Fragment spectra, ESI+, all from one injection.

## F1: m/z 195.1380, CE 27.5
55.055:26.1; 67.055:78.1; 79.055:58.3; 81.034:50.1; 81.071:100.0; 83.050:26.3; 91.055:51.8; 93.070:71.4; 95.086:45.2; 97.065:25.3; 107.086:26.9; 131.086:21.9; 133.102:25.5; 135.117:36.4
Composition C12H19O2+; not identified further. (p = 1.00).

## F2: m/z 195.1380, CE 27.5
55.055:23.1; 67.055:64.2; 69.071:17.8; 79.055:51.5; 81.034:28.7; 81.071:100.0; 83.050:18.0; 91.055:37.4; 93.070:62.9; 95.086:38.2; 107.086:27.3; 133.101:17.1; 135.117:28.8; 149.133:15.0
Composition C12H19O2+; not identified further. (p = 1.00).

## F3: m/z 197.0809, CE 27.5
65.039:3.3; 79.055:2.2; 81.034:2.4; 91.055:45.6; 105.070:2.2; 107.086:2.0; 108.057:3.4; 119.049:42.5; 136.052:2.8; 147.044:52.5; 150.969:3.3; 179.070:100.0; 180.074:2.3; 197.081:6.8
Level 3: related to the [M+H]+ ion of Coniferyl aldehyde, COc1cc(C=CC=O)ccc1O, with +H2O (+18.0106 Da). 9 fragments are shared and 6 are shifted. That gives C10H13O4+. The link is tentative.

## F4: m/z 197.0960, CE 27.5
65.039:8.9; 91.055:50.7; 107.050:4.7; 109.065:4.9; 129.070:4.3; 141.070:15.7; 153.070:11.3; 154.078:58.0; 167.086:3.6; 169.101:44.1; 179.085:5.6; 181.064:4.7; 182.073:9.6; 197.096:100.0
Composition C14H13O+; not identified further. (p = 0.99).

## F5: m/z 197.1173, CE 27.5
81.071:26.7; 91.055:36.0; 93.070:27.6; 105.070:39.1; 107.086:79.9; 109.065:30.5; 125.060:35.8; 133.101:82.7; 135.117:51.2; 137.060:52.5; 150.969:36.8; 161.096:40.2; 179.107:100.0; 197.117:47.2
Tentative: Loliolide (C11H16O3, [M+H]+), C1(=O)C=C2C(C)(C)CC(O)CC2(C)O1, or a close isomer.

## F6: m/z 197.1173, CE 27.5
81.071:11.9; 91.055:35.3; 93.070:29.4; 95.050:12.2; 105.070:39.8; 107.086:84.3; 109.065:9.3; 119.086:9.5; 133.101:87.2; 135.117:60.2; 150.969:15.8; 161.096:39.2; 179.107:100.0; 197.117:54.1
Loliolide, C11H16O3, [M+H]+, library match (level 2). SMILES CC1(C)CC(O)CC2(C)OC(=O)C=C12.

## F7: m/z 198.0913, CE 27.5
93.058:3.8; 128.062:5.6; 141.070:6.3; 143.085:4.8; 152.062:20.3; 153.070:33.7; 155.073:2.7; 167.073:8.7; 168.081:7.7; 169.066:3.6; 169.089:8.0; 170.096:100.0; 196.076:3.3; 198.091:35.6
Composition C13H12NO+; not identified further. (p = 1.00).

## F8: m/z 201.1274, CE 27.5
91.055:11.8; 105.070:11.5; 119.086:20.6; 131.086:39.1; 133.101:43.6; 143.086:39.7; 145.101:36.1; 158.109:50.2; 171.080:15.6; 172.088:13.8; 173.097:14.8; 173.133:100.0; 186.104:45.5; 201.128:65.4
Composition C14H17O+; not identified further. (p = 1.00).

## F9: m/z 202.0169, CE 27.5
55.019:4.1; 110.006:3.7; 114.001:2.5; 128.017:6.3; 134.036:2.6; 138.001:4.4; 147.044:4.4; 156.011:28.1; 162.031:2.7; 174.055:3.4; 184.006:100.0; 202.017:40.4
Likely formula C7H7NO4S ([M+H]+, ion C7H8NO4S+). (p = 0.85).
Candidates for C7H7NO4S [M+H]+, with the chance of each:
0.09 O=C(O)CCc1nc(C(=O)O)cs1 (in silico)
0.03 O=C(O)C1=CCSCC(C(=O)O)=N1 (in silico)
0.03 O=C(O)CCc1ncc(C(=O)O)s1 (in silico)
0.85 something else

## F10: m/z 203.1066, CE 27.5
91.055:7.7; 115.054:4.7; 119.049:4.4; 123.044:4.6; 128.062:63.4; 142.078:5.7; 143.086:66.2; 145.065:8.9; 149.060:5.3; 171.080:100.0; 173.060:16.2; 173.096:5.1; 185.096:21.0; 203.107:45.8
Composition C13H15O2+; not identified further. (p = 1.00).

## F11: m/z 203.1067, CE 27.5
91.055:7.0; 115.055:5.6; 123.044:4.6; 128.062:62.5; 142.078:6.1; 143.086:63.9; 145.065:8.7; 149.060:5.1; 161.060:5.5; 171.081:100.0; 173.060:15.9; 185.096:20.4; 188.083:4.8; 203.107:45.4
Composition C13H15O2+; not identified further. (p = 1.00).

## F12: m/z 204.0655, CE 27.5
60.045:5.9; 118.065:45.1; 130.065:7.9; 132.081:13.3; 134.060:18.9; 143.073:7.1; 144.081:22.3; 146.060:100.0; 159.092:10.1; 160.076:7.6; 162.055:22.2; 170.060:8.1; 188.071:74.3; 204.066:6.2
Composition C11H10NO3+; not identified further. (p = 0.98).
Candidates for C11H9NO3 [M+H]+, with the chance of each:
0.21 Indole-3-pyrubate, O=C(O)C(=O)Cc1c[nH]c2ccccc12
0.11 1H-indol-3-ylmethyl 2-oxoacetate, O=CC(=O)OCc1c[nH]c2ccccc12
0.68 something else

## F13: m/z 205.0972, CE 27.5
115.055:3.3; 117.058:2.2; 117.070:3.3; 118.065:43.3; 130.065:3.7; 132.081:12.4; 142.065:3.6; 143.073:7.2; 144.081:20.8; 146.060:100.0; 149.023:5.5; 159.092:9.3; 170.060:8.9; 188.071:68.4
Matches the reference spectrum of Tryptophan. Formula C11H12N2O2, ion [M+H]+, structure NC(Cc1c[nH]c2ccccc12)C(=O)O. Regioisomers cannot be ruled out by MS2. (Organoheterocyclic compounds / Indoles and derivatives).

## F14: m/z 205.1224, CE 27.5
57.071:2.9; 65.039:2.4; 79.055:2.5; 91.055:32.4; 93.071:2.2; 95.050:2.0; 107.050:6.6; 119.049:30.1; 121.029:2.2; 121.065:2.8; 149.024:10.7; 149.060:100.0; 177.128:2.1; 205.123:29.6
Composition C13H17O2+; not identified further. (p = 1.00).

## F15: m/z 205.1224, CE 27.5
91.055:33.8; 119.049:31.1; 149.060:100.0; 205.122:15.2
Composition C13H17O2+; not identified further. (p = 1.00).

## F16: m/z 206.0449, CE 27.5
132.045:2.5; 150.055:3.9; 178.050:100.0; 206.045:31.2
Likely formula C10H7NO4 ([M+H]+, ion C10H8NO4+). Likely class: Quinolines and derivatives. (p = 0.99).
Candidates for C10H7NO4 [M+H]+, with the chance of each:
0.36 xanthurenic acid, O=C(O)c1cc(O)c2cccc(O)c2n1
0.04 6-hydroxykynurenic acid, O=C(O)c1cc(=O)c2cc(O)ccc2[nH]1
0.60 something else

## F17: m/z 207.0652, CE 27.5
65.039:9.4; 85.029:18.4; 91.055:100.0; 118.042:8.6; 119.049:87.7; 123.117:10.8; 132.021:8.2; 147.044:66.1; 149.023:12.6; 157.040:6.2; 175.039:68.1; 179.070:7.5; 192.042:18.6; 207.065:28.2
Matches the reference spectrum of Sinapic acid. Formula C11H12O5, ion [M+H-H2O]+, structure COc1cc(C=CC(=O)O)cc(OC)c1O. Compound class: Cinnamic acids and derivatives.

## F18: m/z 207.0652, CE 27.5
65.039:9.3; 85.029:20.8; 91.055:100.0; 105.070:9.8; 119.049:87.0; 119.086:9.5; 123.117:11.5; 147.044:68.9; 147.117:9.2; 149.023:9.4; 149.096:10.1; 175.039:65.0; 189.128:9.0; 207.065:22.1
Composition C11H11O4+; not identified further. Likely class: Cinnamic acids and derivatives. (p = 1.00).

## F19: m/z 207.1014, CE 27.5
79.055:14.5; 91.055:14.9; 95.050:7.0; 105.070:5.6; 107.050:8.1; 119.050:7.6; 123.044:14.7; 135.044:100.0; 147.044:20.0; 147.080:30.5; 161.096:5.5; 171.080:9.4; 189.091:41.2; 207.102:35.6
Composition C12H15O3+; not identified further. (p = 1.00).

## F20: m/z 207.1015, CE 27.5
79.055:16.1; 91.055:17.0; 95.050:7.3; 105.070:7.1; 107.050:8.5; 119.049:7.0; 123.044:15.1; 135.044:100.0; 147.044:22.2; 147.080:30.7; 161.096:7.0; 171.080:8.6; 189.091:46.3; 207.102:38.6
Composition C12H15O3+; not identified further. (p = 1.00).

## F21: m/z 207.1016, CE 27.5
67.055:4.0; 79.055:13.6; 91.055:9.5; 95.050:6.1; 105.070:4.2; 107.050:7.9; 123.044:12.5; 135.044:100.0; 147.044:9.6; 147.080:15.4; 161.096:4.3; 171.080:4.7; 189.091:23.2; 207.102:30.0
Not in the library, but it fragments like 1-[3-hydroxy-2-(2-hydroxypropan-2-yl)-2,3-dihydro-1-benzofuran-5-yl]ethanone (CC(=O)c1ccc2c(c1)C(O)C(C(C)(C)O)O2) offset by -30.0106 = -CH2O. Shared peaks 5, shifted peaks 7. Formula C12H14O3, [M+H]+. The scaffold is a hypothesis.

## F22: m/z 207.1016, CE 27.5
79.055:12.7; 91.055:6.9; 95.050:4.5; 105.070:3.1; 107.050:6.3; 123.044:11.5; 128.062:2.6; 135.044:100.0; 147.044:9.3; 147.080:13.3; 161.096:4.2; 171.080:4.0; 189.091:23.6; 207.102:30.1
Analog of 1-[3-hydroxy-2-(2-hydroxypropan-2-yl)-2,3-dihydro-1-benzofuran-5-yl]ethanone (CC(=O)c1ccc2c(c1)C(O)C(C(C)(C)O)O2); mass difference -30.0106, -CH2O. (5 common, 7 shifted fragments) Ion C12H15O3+, neutral C12H14O3. The formula is firmer than the structure.

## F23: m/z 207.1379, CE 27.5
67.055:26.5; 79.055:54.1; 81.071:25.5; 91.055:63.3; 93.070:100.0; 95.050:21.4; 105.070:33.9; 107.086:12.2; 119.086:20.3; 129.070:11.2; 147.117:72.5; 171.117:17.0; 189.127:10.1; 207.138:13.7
Composition C13H19O2+; not identified further. (p = 1.00).

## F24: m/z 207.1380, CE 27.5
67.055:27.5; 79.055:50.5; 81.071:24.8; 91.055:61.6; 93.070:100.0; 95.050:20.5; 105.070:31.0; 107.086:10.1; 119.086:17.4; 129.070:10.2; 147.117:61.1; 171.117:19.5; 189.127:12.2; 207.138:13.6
Composition C13H19O2+; not identified further. (p = 1.00).

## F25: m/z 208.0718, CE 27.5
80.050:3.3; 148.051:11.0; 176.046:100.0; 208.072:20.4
Likely formula C9H9N3O3 ([M+H]+, ion C9H10N3O3+). Likely class: Benzimidazoles. (p = 0.98).
Candidates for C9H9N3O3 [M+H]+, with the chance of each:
0.48 methyl N-(6-hydroxy-1H-benzimidazol-2-yl)carbamate, COC(=O)Nc1nc2ccc(O)cc2[nH]1
0.04 methyl N-(1-hydroxybenzimidazol-2-yl)carbamate, COC(=O)Nc1nc2ccccc2n1O
0.03 methyl N-(2-oxo-1,3-dihydrobenzimidazol-5-yl)carbamate, COC(=O)Nc1ccc2[nH]c(=O)[nH]c2c1
0.45 something else

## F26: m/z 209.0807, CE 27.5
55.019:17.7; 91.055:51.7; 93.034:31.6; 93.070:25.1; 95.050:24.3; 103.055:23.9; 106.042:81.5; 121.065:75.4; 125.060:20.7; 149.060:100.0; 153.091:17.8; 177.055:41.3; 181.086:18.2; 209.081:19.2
Composition C11H13O4+; not identified further. (p = 1.00).

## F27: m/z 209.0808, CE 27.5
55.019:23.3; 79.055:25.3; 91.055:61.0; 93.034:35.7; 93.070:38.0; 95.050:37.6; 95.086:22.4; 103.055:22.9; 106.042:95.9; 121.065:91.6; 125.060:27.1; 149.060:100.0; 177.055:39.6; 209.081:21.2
Composition C11H13O4+; not identified further. (p = 1.00).

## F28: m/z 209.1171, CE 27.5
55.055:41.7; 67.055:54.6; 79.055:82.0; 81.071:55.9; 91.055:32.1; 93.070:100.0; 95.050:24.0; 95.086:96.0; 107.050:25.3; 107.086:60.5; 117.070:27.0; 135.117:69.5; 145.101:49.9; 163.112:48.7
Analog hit: Dihydroactinidiolide | CC1(C)CCCC2(C)OC(=O)C=C12 | [M+H]+ | delta +27.9949 | +CO. 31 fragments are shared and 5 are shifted. Likely C12H16O3, observed as [M+H]+. The link is tentative.

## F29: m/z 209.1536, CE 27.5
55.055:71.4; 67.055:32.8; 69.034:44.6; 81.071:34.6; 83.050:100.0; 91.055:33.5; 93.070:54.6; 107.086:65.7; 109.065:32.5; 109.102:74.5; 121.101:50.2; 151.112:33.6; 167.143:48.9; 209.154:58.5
Composition C13H21O2+; not identified further. (p = 1.00).

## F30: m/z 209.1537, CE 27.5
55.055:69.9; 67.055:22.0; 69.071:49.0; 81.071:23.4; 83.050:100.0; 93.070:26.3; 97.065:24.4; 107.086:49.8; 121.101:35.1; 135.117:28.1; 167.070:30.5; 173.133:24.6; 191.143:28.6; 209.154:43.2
Composition C13H21O2+; not identified further. (p = 1.00).

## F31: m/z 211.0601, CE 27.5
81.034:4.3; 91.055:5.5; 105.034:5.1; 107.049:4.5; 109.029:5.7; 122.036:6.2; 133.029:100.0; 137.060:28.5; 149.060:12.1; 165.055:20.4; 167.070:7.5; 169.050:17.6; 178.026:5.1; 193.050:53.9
Likely formula C10H10O5 ([M+H]+, ion C10H11O5+). (p = 0.92).
Candidates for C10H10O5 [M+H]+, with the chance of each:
0.45 Hydroxyferulic acid, COc1cc(C=CC(=O)O)cc(O)c1O
0.55 something else

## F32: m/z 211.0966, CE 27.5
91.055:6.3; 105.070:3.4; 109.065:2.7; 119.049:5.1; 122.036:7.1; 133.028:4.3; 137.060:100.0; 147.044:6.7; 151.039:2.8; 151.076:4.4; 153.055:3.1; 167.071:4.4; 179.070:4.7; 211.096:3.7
Likely formula C11H14O4 ([M+H]+, ion C11H15O4+). (p = 0.85).
Candidates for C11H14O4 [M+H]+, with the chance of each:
0.49 COC(=O)CCc1ccc(O)c(OC)c1
0.51 something else

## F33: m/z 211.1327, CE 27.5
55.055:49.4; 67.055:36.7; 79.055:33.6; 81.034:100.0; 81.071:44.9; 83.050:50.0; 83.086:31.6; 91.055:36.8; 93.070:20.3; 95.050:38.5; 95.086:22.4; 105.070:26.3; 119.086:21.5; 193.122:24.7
Composition C12H19O3+; not identified further. (p = 1.00).
Candidates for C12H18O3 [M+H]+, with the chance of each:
0.47 2-furan-octanoic acid, O=C(O)CCCCCCCc1ccco1
0.53 something else

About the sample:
Study organism: Artocarpus heterophyllus
Mass spectrometer: Q Exactive
Project: Reference metabolome of Artocarpus heterophyllus, several tissues, redundant spectra removed
